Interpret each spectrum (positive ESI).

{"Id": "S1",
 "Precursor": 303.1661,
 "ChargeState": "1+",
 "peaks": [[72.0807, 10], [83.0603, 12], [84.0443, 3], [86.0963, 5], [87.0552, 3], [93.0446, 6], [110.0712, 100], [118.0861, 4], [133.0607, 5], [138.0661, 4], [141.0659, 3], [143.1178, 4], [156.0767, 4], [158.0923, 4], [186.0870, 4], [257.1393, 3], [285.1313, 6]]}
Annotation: Fragment formulas: 138.0661 C6H8N3O+, 110.0712 C5H8N3+, 93.0446 C5H5N2+, 86.0963 C5H12N+, 83.0603 C4H7N2+, 72.0807 C4H10N+. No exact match. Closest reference: Histidinyl-Isoleucine, CCC(C)C(NC(=O)C(N)Cc1c[nH]cn1)C(=O)O ([M+H]+ 269.1608), shifted by +34.0055 (+H2O2). (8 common, 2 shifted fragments) Formula C12H22N4O5, [M+H]+. Treat the relationship as a lead only. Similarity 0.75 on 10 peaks. Observed at 1.2 min.

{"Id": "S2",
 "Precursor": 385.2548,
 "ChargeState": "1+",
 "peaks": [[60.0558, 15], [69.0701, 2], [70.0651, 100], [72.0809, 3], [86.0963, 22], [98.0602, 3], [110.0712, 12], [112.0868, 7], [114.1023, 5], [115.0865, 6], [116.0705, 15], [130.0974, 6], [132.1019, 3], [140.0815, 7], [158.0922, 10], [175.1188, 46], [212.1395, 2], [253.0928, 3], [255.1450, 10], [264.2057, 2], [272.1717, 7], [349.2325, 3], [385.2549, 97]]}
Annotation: Peaks explained: 175.1188 C6H15N4O2+, 70.0651 C4H8N+. Ion C17H33N6O4+, likely [M+H]+ of C17H32N6O4; structure open. Class: Polypeptides. Confidence 1.00. Observed at 1.1 min.
Ranked candidates for C17H32N6O4 [M+H]+: leucylprolylarginine, CC(C)CC(N)C(=O)N1CCCC1C(=O)NC(CCCN=C(N)N)C(=O)O: 0.18; Ile-Pro-Arg, CCC(C)C(N)C(=O)N1CCCC1C(=O)NC(CCCN=C(N)N)C(=O)O: 0.12; something else: 0.70

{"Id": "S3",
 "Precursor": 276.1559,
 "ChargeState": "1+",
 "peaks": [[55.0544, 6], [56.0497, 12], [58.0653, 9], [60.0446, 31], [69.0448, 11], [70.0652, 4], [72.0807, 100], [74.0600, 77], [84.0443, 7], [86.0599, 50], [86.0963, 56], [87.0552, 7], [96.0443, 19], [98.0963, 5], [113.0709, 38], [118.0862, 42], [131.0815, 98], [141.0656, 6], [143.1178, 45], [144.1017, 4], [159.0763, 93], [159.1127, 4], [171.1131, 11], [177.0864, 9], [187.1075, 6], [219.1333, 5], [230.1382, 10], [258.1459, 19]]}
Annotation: Fragments: 159.0763 C6H11N2O3+, 131.0815 C5H11N2O2+, 86.0963 C5H12N+, 86.0599 C4H8NO+, 74.0600 C3H8NO+, 72.0807 C4H10N+. Ion C11H22N3O5+, likely [M+H]+ of C11H21N3O5; structure open. Confidence 1.00. Observed at 1.1 min.
Ranked candidates for C11H21N3O5 [M+H]+: Gly-Thr-Val, CC(C)C(NC(=O)C(NC(=O)CN)C(C)O)C(=O)O: 0.29; Ser-Ala-Val, CC(NC(=O)C(N)CO)C(=O)NC(C(=O)O)C(C)C: 0.13; Ala-Ser-Val, CC(N)C(=O)NC(CO)C(=O)NC(C(=O)O)C(C)C: 0.03; something else: 0.55

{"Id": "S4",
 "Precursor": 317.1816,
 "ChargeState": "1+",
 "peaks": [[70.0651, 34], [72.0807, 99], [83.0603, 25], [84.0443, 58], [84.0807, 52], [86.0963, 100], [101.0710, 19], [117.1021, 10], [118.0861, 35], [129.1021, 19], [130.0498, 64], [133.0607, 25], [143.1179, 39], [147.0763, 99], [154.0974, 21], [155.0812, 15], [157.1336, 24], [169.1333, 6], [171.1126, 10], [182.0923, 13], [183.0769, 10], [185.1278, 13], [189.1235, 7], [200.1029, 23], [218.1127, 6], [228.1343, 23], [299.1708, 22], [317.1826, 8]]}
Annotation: Main product ions: 86.0963 C5H12N+, 72.0807 C4H10N+. Ion C13H25N4O5+, likely [M+H]+ of C13H24N4O5; structure open. Confidence 0.97. Observed at 1.2 min.
Ranked candidates for C13H24N4O5 [M+H]+: Gly-Ile-Gln, CCC(C)C(NC(=O)CN)C(=O)NC(CCC(N)=O)C(=O)O: 0.09; Gly-Leu-Gln, CC(C)CC(NC(=O)CN)C(=O)NC(CCC(N)=O)C(=O)O: 0.05; Leu-Ala-Asn, CC(C)CC(N)C(=O)NC(C)C(=O)NC(CC(N)=O)C(=O)O: 0.04; something else: 0.82

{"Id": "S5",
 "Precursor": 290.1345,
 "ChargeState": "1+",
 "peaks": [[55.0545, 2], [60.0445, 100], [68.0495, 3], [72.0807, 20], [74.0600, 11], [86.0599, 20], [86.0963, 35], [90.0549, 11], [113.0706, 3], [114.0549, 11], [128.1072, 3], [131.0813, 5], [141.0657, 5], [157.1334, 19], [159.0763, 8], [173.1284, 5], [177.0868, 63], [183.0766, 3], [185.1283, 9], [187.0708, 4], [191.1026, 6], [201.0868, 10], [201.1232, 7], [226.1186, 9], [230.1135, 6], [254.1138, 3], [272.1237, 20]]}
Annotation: Fragment formulas: 177.0868 C6H13N2O4+, 60.0445 C2H6NO+. Ion C11H20N3O6+, likely [M+H]+ of C11H19N3O6; structure open. Class: Polypeptides. Confidence 1.00. Observed at 1.2 min.
Ranked candidates for C11H19N3O6 [M+H]+: CC(=O)NC(C)C(=O)NC(CO)C(=O)NC(C)C(=O)O (in silico): 0.22; something else: 0.78

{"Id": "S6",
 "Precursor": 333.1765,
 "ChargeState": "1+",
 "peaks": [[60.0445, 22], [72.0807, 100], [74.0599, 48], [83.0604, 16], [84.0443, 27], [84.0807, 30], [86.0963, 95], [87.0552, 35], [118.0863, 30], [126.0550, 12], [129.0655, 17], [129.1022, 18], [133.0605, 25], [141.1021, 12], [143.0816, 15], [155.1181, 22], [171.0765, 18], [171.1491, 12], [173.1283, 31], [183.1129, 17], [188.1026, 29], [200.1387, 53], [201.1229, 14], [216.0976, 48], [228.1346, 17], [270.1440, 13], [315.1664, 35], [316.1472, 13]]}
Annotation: Fragment formulas: 315.1664 C13H23N4O5+, 216.0976 C8H14N3O4+, 200.1387 C9H18N3O2+, 86.0963 C5H12N+, 74.0599 C3H8NO+, 72.0807 C4H10N+. Ion C13H25N4O6+, likely [M+H]+ of C13H24N4O6; structure open. Confidence 1.00. Observed at 1.2 min.

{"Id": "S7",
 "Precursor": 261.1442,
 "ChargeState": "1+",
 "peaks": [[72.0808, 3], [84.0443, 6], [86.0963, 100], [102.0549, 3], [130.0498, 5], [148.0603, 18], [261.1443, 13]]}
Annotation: Assigned ions: 148.0603 C5H10NO4+, 130.0498 C5H8NO3+, 86.0963 C5H12N+, 84.0443 C4H6NO+. Ion formula C11H21N2O5+; adduct and structure open. May be an in-source fragment. Confidence 1.00. Observed at 1.1 min.

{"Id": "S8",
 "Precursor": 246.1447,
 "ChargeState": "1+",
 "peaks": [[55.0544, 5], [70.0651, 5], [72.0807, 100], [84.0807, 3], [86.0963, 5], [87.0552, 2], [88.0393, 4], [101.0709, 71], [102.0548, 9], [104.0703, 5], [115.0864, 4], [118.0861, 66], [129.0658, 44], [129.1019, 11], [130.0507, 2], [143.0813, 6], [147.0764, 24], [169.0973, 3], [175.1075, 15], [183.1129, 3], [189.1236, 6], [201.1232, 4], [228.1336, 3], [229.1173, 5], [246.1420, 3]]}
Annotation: Assigned ions: 129.0658 C5H9N2O2+, 118.0861 C5H12NO2+, 101.0709 C4H9N2O+, 72.0807 C4H10N+. Ion C10H20N3O4+, likely [M+H]+ of C10H19N3O4; structure open. Confidence 0.92. Observed at 1.2 min.
Ranked candidates for C10H19N3O4 [M+H]+: Glutaminyl-Valine, CC(C)C(NC(=O)C(N)CCC(N)=O)C(=O)O: 0.14; something else: 0.86

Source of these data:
Source: Mus musculus
Instrument: Q Exactive
Genotype: Baat knockout
Material: cecum
Extract: 70% methanol
Project: BAAT knockout mouse metabolome
Keywords: Mouse, bile acid, BAAT
